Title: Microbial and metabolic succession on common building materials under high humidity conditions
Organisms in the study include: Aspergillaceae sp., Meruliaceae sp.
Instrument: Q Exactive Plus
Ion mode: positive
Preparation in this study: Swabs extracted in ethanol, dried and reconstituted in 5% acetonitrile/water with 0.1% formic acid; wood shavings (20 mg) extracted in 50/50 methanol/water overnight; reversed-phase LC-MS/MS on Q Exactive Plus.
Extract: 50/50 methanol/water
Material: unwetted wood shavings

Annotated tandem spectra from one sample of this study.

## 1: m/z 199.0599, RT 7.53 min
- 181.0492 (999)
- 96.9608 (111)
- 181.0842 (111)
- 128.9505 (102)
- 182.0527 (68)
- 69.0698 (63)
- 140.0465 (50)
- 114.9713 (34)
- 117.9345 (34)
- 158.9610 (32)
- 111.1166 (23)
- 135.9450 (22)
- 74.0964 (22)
C9H11O5+; most likely C9H10O5 as [M+H]+. No structure assigned. Likely class: Benzene and substituted derivatives.
Peak formulas, by exact mass: 69.0698 C5H9+ | 181.0492 C9H9O4+

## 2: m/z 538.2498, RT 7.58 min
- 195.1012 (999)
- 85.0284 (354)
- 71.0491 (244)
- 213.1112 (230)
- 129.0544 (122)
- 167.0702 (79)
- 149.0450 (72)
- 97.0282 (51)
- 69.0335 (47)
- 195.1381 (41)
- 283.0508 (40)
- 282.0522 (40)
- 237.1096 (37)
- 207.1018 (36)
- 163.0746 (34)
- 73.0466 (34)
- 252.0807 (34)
C23H40NO13+; most likely C23H36O13 as [M+NH4]+. No structure assigned.
Peak formulas, by exact mass: 69.0335 C4H5O+ | 71.0491 C4H7O+ | 85.0284 C4H5O2+ | 97.0282 C5H5O2+ | 129.0544 C6H9O3+ | 149.0450 C5H9O5+ | 167.0702 C9H11O3+ | 195.1012 C11H15O3+ | 195.1381 C12H19O2+ | 213.1112 C11H17O4+

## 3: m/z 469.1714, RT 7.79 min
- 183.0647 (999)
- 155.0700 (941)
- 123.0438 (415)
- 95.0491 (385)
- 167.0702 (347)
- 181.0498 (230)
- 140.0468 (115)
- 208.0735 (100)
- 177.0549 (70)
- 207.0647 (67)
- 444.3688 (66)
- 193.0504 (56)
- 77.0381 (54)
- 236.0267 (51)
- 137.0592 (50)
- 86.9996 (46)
C22H29O11+; most likely C22H28O11 as [M+H]+. No structure assigned.
Possible structures for C22H28O11 [M+H]+ (probability): COc1cc(C(=O)C(CO)Oc2c(OC)cc(C(O)C(O)CO)cc2OC)cc(OC)c1O (in silico) 0.13 | not listed 0.87
Peak formulas, by exact mass: 77.0381 C6H5+ | 95.0491 C6H7O+ | 123.0438 C7H7O2+ | 137.0592 C8H9O2+ | 140.0468 C7H8O3+• | 155.0700 C8H11O3+ | 167.0702 C9H11O3+ | 177.0549 C10H9O3+ | 181.0498 C9H9O4+ | 183.0647 C9H11O4+ | 207.0647 C11H11O4+ | 208.0735 C11H12O4+•

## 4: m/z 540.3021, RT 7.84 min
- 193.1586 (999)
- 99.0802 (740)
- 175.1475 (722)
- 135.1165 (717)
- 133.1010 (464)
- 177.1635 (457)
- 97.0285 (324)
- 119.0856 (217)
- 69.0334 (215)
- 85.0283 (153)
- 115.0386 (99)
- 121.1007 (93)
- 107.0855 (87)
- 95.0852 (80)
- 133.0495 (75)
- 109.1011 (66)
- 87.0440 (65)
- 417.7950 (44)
C24H46NO12+; most likely C24H42O12 as [M+NH4]+. No structure assigned.
Peak formulas, by exact mass: 69.0334 C4H5O+ | 85.0283 C4H5O2+ | 87.0440 C4H7O2+ | 95.0852 C7H11+ | 97.0285 C5H5O2+ | 99.0802 C6H11O+ | 107.0855 C8H11+ | 109.1011 C8H13+ | 115.0386 C5H7O3+ | 119.0856 C9H11+ | 121.1007 C9H13+ | 133.0495 C5H9O4+ | 133.1010 C10H13+ | 135.1165 C10H15+ | 175.1475 C13H19+ | 177.1635 C13H21+ | 193.1586 C13H21O+

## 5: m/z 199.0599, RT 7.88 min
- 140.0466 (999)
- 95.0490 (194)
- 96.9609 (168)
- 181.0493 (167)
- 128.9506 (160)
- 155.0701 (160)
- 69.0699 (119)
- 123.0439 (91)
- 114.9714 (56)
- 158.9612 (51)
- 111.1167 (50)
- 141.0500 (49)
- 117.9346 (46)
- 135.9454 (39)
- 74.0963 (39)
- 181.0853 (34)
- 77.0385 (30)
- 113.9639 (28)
C9H11O5+; most likely C9H10O5 as [M+H]+. No structure assigned.
Possible structures for C9H10O5 [M+H]+ (probability): Syringic acid, COc1cc(C(=O)O)cc(OC)c1O 0.16 | 3-Hydroxy-4,5-dimethoxybenzoic acid, COc1cc(C(=O)O)cc(O)c1OC 0.14 | not listed 0.70
Peak formulas, by exact mass: 69.0699 C5H9+ | 95.0490 C6H7O+ | 123.0439 C7H7O2+ | 140.0466 C7H8O3+• | 155.0701 C8H11O3+ | 181.0493 C9H9O4+

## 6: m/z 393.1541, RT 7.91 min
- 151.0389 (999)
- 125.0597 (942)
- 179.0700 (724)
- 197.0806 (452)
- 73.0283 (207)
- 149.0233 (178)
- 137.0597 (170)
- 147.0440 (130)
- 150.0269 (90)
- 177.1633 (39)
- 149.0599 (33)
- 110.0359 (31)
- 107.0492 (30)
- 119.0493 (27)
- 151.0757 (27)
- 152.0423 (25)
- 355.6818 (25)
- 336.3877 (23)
Ion formula C20H25O8+; adduct and structure open. Likely class: Organooxygen compounds.
Peak formulas, by exact mass: 73.0283 C3H5O2+ | 125.0597 C7H9O2+ | 137.0597 C8H9O2+ | 147.0440 C9H7O2+ | 149.0233 C8H5O3+ | 151.0389 C8H7O3+ | 179.0700 C10H11O3+ | 197.0806 C10H13O4+

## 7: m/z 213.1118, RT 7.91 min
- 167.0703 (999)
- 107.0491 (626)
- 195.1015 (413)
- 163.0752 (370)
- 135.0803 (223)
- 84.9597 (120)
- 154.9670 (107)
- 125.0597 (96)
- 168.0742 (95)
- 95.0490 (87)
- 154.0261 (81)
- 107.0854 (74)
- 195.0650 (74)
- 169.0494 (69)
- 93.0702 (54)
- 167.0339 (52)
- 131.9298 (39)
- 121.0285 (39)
C11H17O4+; most likely C11H16O4 as [M+H]+. No structure assigned. Likely class: Phenols.
Possible structures for C11H16O4 [M+H]+ (probability): 4-(3-hydroxypropyl)-2,6-dimethoxyphenol, COc1cc(CCCO)cc(OC)c1O 0.21 | not listed 0.79
Peak formulas, by exact mass: 93.0702 C7H9+ | 95.0490 C6H7O+ | 107.0491 C7H7O+ | 107.0854 C8H11+ | 125.0597 C7H9O2+ | 135.0803 C9H11O+ | 163.0752 C10H11O2+ | 167.0703 C9H11O3+ | 169.0494 C8H9O4+ | 195.1015 C11H15O3+

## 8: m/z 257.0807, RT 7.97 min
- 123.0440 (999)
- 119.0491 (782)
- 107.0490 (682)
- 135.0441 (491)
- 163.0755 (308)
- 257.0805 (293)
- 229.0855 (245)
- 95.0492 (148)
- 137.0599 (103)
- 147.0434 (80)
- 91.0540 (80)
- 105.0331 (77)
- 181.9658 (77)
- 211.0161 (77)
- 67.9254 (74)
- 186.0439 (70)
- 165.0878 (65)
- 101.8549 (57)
C15H13O4+; most likely C15H12O4 as [M+H]+. No structure assigned.
Peak formulas, by exact mass: 91.0540 C7H7+ | 95.0492 C6H7O+ | 105.0331 C7H5O+ | 107.0490 C7H7O+ | 119.0491 C8H7O+ | 123.0440 C7H7O2+ | 135.0441 C8H7O2+ | 137.0599 C8H9O2+ | 147.0434 C9H7O2+ | 229.0855 C14H13O3+ | 257.0805 C15H13O4+ (precursor)

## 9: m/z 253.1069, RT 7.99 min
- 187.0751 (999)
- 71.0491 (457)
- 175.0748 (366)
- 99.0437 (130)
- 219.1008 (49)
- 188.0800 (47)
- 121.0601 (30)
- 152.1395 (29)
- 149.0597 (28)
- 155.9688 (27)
C13H17O5+; most likely C13H16O5 as [M+H]+. No structure assigned.
Peak formulas, by exact mass: 71.0491 C4H7O+ | 99.0437 C5H7O2+ | 175.0748 C11H11O2+ | 187.0751 C12H11O2+

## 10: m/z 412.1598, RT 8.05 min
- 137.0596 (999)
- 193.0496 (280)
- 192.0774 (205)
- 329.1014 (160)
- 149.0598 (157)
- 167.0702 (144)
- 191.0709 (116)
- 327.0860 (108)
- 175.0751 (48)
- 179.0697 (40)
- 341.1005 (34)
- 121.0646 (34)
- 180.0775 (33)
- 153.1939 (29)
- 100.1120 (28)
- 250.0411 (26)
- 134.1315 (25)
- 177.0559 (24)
C19H26NO9+; most likely C19H22O9 as [M+NH4]+. No structure assigned.
Possible structures for C19H22O9 [M+NH4]+ (probability): COc1cc(C(=O)O)ccc1OC(CO)C(O)c1cc(OC)c(O)c(OC)c1 (in silico) 0.14 | not listed 0.86
Peak formulas, by exact mass: 137.0596 C8H9O2+ | 149.0598 C9H9O2+ | 167.0702 C9H11O3+ | 175.0751 C11H11O2+ | 179.0697 C10H11O3+ | 191.0709 C11H11O3+ | 192.0774 C11H12O3+• | 193.0496 C10H9O4+ | 327.0860 C18H15O6+ | 329.1014 C18H17O6+

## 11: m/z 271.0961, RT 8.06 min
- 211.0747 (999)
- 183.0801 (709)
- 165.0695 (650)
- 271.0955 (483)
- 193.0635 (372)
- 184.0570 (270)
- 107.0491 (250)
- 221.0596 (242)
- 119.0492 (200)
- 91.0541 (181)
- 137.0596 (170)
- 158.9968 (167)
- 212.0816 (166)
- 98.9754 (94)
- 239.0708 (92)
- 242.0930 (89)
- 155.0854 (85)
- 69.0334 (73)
Ion formula C16H15O4+; adduct and structure open. Likely class: Stilbenes. Possibly formed in the source.
Peak formulas, by exact mass: 69.0334 C4H5O+ | 91.0541 C7H7+ | 107.0491 C7H7O+ | 119.0492 C8H7O+ | 137.0596 C8H9O2+ | 155.0854 C12H11+ | 165.0695 C13H9+ | 183.0801 C13H11O+ | 211.0747 C14H11O2+ | 221.0596 C15H9O2+ | 239.0708 C15H11O3+ | 271.0955 C16H15O4+ (precursor)

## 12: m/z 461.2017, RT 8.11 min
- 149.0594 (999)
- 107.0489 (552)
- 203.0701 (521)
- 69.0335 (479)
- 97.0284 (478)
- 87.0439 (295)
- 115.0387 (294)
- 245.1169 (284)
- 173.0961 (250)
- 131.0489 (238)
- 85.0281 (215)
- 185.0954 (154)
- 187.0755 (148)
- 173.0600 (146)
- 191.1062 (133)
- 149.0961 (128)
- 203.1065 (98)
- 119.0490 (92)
C21H32O11, [M+H]+: OC1(CO)COC(OCC2OC(OC(C)CCc3ccc(O)cc3)C(O)C(O)C2O)C1O or an isomer (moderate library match). Could also be 4-(4-Hydroxyphenyl)-2-butanyl 6-O-[(4xi)-alpha-L-threo-pentofuranosyl]-beta-D-glucopyranoside (CC(CCc1ccc(O)cc1)OC1OC(COC2OC(CO)C(O)C2O)C(O)C(O)C1O). Class: Fatty Acyls.
Peak formulas, by exact mass: 69.0335 C4H5O+ | 85.0281 C4H5O2+ | 87.0439 C4H7O2+ | 97.0284 C5H5O2+ | 107.0489 C7H7O+ | 115.0387 C5H7O3+ | 119.0490 C8H7O+ | 131.0489 C9H7O+ | 149.0594 C9H9O2+ | 149.0961 C10H13O+ | 173.0600 C11H9O2+ | 173.0961 C12H13O+ | 185.0954 C13H13O+ | 187.0755 C12H11O2+ | 191.1062 C12H15O2+ | 203.0701 C12H11O3+ | 203.1065 C13H15O2+ | 245.1169 C15H17O3+

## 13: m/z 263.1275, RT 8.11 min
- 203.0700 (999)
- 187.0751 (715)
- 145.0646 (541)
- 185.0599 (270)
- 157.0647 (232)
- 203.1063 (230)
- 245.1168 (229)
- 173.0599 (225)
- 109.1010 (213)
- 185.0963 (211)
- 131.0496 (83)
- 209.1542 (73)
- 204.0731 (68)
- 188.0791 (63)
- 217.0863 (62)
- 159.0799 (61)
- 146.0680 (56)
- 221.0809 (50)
Ion formula C15H19O4+; adduct and structure open.
Peak formulas, by exact mass: 109.1010 C8H13+ | 131.0496 C9H7O+ | 145.0646 C10H9O+ | 157.0647 C11H9O+ | 159.0799 C11H11O+ | 173.0599 C11H9O2+ | 185.0599 C12H9O2+ | 185.0963 C13H13O+ | 187.0751 C12H11O2+ | 203.0700 C12H11O3+ | 203.1063 C13H15O2+ | 217.0863 C13H13O3+ | 221.0809 C12H13O4+ | 245.1168 C15H17O3+

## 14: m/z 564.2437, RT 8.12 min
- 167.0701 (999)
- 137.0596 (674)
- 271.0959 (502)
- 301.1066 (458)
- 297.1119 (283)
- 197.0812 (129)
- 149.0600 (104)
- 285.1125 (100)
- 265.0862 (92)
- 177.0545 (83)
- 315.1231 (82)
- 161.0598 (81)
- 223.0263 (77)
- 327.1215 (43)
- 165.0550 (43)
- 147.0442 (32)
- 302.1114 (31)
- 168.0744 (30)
C28H38NO11+; most likely C28H34O11 as [M+NH4]+. No structure assigned.
Peak formulas, by exact mass: 137.0596 C8H9O2+ | 149.0600 C9H9O2+ | 161.0598 C10H9O2+ | 165.0550 C9H9O3+ | 167.0701 C9H11O3+ | 177.0545 C10H9O3+ | 197.0812 C10H13O4+ | 265.0862 C17H13O3+ | 271.0959 C16H15O4+ | 285.1125 C17H17O4+ | 297.1119 C18H17O4+ | 301.1066 C17H17O5+ | 315.1231 C18H19O5+ | 327.1215 C19H19O5+

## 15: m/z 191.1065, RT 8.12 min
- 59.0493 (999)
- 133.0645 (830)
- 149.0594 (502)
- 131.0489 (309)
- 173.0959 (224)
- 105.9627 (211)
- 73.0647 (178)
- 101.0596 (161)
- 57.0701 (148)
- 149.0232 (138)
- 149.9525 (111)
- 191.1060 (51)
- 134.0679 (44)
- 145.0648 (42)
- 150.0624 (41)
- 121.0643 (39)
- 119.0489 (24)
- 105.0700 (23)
Ion formula C12H15O2+; adduct and structure open.
Peak formulas, by exact mass: 57.0701 C4H9+ | 59.0493 C3H7O+ | 73.0647 C4H9O+ | 101.0596 C5H9O2+ | 131.0489 C9H7O+ | 133.0645 C9H9O+ | 145.0648 C10H9O+ | 149.0594 C9H9O2+ | 173.0959 C12H13O+ | 191.1060 C12H15O2+ (precursor)

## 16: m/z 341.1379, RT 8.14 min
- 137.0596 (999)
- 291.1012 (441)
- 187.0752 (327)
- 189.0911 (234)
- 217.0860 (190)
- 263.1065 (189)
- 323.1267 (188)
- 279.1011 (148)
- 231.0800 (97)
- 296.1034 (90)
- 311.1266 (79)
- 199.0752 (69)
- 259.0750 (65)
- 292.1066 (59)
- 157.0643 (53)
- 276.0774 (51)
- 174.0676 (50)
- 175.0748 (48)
Ion formula C20H21O5+; adduct and structure open.
Peak formulas, by exact mass: 137.0596 C8H9O2+ | 157.0643 C11H9O+ | 175.0748 C11H11O2+ | 187.0752 C12H11O2+ | 189.0911 C12H13O2+ | 199.0752 C13H11O2+ | 217.0860 C13H13O3+ | 231.0800 C17H11O+ | 259.0750 C18H11O2+ | 263.1065 C18H15O2+ | 279.1011 C18H15O3+ | 291.1012 C19H15O3+ | 311.1266 C19H19O4+ | 323.1267 C20H19O4+

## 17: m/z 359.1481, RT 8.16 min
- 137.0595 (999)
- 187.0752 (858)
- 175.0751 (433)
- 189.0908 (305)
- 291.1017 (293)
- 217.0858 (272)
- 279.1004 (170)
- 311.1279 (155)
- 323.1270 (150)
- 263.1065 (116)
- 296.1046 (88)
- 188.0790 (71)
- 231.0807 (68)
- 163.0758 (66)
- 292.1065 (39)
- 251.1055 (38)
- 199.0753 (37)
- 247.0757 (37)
Formula C20H22O6, ion [M+H]+. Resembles pinoresinol (COc1cc(C2OCC3C(c4ccc(O)c(OC)c4)OCC23)ccc1O) but not peak for peak; possibly an isomer. Class: Furanoid lignans.
Peak formulas, by exact mass: 137.0595 C8H9O2+ | 175.0751 C11H11O2+ | 187.0752 C12H11O2+ | 189.0908 C12H13O2+ | 199.0753 C13H11O2+ | 217.0858 C13H13O3+ | 231.0807 C17H11O+ | 247.0757 C17H11O2+ | 251.1055 C17H15O2+ | 263.1065 C18H15O2+ | 279.1004 C18H15O3+ | 291.1017 C19H15O3+ | 311.1279 C19H19O4+ | 323.1270 C20H19O4+

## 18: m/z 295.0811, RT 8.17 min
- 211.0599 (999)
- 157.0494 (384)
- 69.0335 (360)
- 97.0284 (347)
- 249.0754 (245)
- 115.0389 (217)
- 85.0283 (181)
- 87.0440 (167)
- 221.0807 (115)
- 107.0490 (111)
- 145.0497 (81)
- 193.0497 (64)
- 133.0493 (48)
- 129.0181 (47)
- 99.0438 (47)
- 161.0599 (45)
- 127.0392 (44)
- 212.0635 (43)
Ion formula C14H15O7+; adduct and structure open.
Peak formulas, by exact mass: 69.0335 C4H5O+ | 85.0283 C4H5O2+ | 87.0440 C4H7O2+ | 97.0284 C5H5O2+ | 99.0438 C5H7O2+ | 107.0490 C7H7O+ | 115.0389 C5H7O3+ | 127.0392 C6H7O3+ | 129.0181 C5H5O4+ | 133.0493 C5H9O4+ | 145.0497 C6H9O4+ | 157.0494 C7H9O4+ | 161.0599 C10H9O2+ | 193.0497 C10H9O4+ | 211.0599 C10H11O5+ | 221.0807 C12H13O4+ | 249.0754 C13H13O5+

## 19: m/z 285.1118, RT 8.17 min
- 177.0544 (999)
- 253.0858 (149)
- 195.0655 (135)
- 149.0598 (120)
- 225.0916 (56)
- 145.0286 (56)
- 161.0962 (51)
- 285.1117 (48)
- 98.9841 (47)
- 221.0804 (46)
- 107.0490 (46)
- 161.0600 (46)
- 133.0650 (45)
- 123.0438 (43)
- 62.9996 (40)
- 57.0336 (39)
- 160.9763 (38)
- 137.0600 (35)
Ion formula C17H17O4+; adduct and structure open.
Peak formulas, by exact mass: 107.0490 C7H7O+ | 123.0438 C7H7O2+ | 133.0650 C9H9O+ | 145.0286 C9H5O2+ | 149.0598 C9H9O2+ | 161.0600 C10H9O2+ | 161.0962 C11H13O+ | 177.0544 C10H9O3+ | 195.0655 C10H11O4+ | 221.0804 C12H13O4+ | 225.0916 C15H13O2+ | 253.0858 C16H13O3+ | 285.1117 C17H17O4+ (precursor)

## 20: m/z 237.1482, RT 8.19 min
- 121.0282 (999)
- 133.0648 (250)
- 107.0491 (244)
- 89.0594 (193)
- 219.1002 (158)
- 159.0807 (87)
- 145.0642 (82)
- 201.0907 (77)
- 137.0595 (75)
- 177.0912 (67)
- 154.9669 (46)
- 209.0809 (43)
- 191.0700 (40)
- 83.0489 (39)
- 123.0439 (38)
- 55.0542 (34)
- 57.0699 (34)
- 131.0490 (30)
C14H21O3+; most likely C14H20O3 as [M+H]+. No structure assigned.
Peak formulas, by exact mass: 107.0491 C7H7O+ | 121.0282 C7H5O2+ | 133.0648 C9H9O+ | 137.0595 C8H9O2+ | 159.0807 C11H11O+ | 177.0912 C11H13O2+

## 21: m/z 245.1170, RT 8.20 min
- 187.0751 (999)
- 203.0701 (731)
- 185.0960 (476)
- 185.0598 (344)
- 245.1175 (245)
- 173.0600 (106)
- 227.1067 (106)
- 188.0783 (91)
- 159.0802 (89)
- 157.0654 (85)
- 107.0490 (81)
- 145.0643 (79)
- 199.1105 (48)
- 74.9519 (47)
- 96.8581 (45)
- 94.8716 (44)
Ion formula C15H17O3+; adduct and structure open.
Peak formulas, by exact mass: 107.0490 C7H7O+ | 145.0643 C10H9O+ | 157.0654 C11H9O+ | 159.0802 C11H11O+ | 173.0600 C11H9O2+ | 185.0598 C12H9O2+ | 185.0960 C13H13O+ | 187.0751 C12H11O2+ | 199.1105 C14H15O+ | 203.0701 C12H11O3+ | 227.1067 C15H15O2+ | 245.1175 C15H17O3+ (precursor)

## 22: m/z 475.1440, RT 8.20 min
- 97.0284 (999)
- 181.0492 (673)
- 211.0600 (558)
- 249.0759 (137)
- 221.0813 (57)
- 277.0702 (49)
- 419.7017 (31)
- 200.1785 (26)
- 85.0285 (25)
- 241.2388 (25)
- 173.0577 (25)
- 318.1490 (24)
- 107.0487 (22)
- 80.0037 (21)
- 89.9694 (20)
Ion formula C20H27O13+; adduct and structure open. Likely class: Tannins.
Peak formulas, by exact mass: 97.0284 C5H5O2+ | 181.0492 C9H9O4+ | 211.0600 C10H11O5+ | 221.0813 C12H13O4+ | 249.0759 C13H13O5+ | 277.0702 C14H13O6+

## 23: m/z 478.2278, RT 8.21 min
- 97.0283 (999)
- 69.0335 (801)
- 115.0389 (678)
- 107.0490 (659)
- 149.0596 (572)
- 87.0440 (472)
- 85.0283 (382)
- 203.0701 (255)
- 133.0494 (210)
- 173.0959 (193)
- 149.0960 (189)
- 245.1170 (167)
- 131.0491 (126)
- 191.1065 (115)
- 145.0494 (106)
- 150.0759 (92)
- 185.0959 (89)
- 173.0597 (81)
[M+NH4]+ of C21H32O11; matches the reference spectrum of OCC1(O)COC(OCC2OC(OC(C)CCc3ccc(O)cc3)C(O)C(O)C2O)C1O. No standard was run, so an isomer is possible. Class: Lipids and lipid-like molecules / Fatty Acyls.
Peak formulas, by exact mass: 69.0335 C4H5O+ | 85.0283 C4H5O2+ | 87.0440 C4H7O2+ | 97.0283 C5H5O2+ | 107.0490 C7H7O+ | 115.0389 C5H7O3+ | 131.0491 C9H7O+ | 133.0494 C5H9O4+ | 145.0494 C6H9O4+ | 149.0596 C9H9O2+ | 149.0960 C10H13O+ | 150.0759 C5H12NO4+ | 173.0597 C11H9O2+ | 173.0959 C12H13O+ | 185.0959 C13H13O+ | 191.1065 C12H15O2+ | 203.0701 C12H11O3+ | 245.1170 C15H17O3+

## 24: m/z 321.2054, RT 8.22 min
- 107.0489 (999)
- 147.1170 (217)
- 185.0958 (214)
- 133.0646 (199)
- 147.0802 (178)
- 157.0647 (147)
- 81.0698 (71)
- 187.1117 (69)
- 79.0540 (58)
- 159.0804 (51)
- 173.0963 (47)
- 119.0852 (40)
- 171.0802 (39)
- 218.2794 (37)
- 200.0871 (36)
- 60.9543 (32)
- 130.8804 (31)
Ion formula C19H29O4+; adduct and structure open.
Peak formulas, by exact mass: 79.0540 C6H7+ | 81.0698 C6H9+ | 107.0489 C7H7O+ | 133.0646 C9H9O+ | 147.0802 C10H11O+ | 147.1170 C11H15+ | 157.0647 C11H9O+ | 159.0804 C11H11O+ | 173.0963 C12H13O+ | 187.1117 C13H15O+

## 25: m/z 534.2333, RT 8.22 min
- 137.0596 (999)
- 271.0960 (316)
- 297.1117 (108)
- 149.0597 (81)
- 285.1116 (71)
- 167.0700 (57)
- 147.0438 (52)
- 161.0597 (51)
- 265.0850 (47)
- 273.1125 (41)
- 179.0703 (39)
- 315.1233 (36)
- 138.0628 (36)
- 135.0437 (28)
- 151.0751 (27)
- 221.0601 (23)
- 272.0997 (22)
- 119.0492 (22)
C27H36NO10+; most likely C27H32O10 as [M+NH4]+. No structure assigned. Likely class: Dibenzylbutane lignans.
Possible structures for C27H32O10 [M+NH4]+ (probability): COc1cc(C(O)C(CO)Oc2ccc(C(O)C(CO)c3ccc(O)c(OC)c3)cc2OC)ccc1O 0.44 | COc1cc(C(O)C(CO)Oc2ccc(C(O)C(CO)Oc3ccccc3OC)cc2OC)ccc1O 0.06 | not listed 0.50
Peak formulas, by exact mass: 137.0596 C8H9O2+ | 147.0438 C9H7O2+ | 149.0597 C9H9O2+ | 161.0597 C10H9O2+ | 167.0700 C9H11O3+ | 265.0850 C17H13O3+ | 271.0960 C16H15O4+ | 273.1125 C16H17O4+ | 285.1116 C17H17O4+ | 297.1117 C18H17O4+

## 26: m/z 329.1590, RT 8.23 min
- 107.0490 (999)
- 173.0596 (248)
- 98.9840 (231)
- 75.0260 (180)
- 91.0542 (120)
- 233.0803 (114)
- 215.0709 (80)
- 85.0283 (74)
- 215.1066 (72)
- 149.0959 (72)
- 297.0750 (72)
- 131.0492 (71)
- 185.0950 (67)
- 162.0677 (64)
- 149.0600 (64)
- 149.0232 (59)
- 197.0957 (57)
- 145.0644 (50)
C16H25O7+; most likely C16H24O7 as [M+H]+. No structure assigned.
Possible structures for C16H24O7 [M+H]+ (probability): Rhododendrin, CC(CCc1ccc(O)cc1)OC1OC(CO)C(O)C(O)C1O 0.47 | CC(O)CCc1ccc(OC2OC(CO)C(O)C(O)C2O)cc1 0.10 | not listed 0.43
Peak formulas, by exact mass: 85.0283 C4H5O2+ | 91.0542 C7H7+ | 107.0490 C7H7O+ | 131.0492 C9H7O+ | 145.0644 C10H9O+ | 149.0232 C8H5O3+ | 149.0600 C9H9O2+ | 149.0959 C10H13O+ | 173.0596 C11H9O2+ | 185.0950 C13H13O+ | 197.0957 C14H13O+ | 215.0709 C13H11O3+ | 215.1066 C14H15O2+ | 233.0803 C13H13O4+

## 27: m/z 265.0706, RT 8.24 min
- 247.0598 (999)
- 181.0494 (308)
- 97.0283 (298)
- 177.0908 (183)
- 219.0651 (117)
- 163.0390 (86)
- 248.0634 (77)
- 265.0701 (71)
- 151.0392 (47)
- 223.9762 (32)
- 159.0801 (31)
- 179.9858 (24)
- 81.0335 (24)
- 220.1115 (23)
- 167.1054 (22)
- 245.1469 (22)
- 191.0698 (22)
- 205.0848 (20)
Ion formula C13H13O6+; adduct and structure open.
Peak formulas, by exact mass: 97.0283 C5H5O2+ | 151.0392 C8H7O3+ | 163.0390 C9H7O3+ | 177.0908 C11H13O2+ | 181.0494 C9H9O4+ | 219.0651 C12H11O4+ | 247.0598 C13H11O5+ | 265.0701 C13H13O6+ (precursor)

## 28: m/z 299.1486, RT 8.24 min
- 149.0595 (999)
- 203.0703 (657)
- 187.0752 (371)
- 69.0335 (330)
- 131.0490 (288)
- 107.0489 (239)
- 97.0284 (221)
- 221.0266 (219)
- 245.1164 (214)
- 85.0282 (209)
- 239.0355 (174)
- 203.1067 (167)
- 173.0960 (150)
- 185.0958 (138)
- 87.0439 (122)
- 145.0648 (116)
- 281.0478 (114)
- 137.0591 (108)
C15H23O6+; most likely C15H22O6 as [M+H]+. No structure assigned.
Peak formulas, by exact mass: 69.0335 C4H5O+ | 85.0282 C4H5O2+ | 87.0439 C4H7O2+ | 97.0284 C5H5O2+ | 107.0489 C7H7O+ | 131.0490 C9H7O+ | 137.0591 C8H9O2+ | 145.0648 C10H9O+ | 149.0595 C9H9O2+ | 173.0960 C12H13O+ | 185.0958 C13H13O+ | 187.0752 C12H11O2+ | 203.0703 C12H11O3+ | 203.1067 C13H15O2+ | 245.1164 C15H17O3+

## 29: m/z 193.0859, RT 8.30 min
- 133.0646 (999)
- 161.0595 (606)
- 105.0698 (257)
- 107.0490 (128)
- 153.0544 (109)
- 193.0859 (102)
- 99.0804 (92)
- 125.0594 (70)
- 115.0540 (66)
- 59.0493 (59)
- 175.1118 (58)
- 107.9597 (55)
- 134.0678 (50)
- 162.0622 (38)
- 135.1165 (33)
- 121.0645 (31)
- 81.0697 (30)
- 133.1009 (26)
Ion formula C11H13O3+; adduct and structure open. Likely class: Phenols.
Peak formulas, by exact mass: 59.0493 C3H7O+ | 105.0698 C8H9+ | 107.0490 C7H7O+ | 115.0540 C9H7+ | 125.0594 C7H9O2+ | 133.0646 C9H9O+ | 153.0544 C8H9O3+ | 161.0595 C10H9O2+ | 193.0859 C11H13O3+ (precursor)
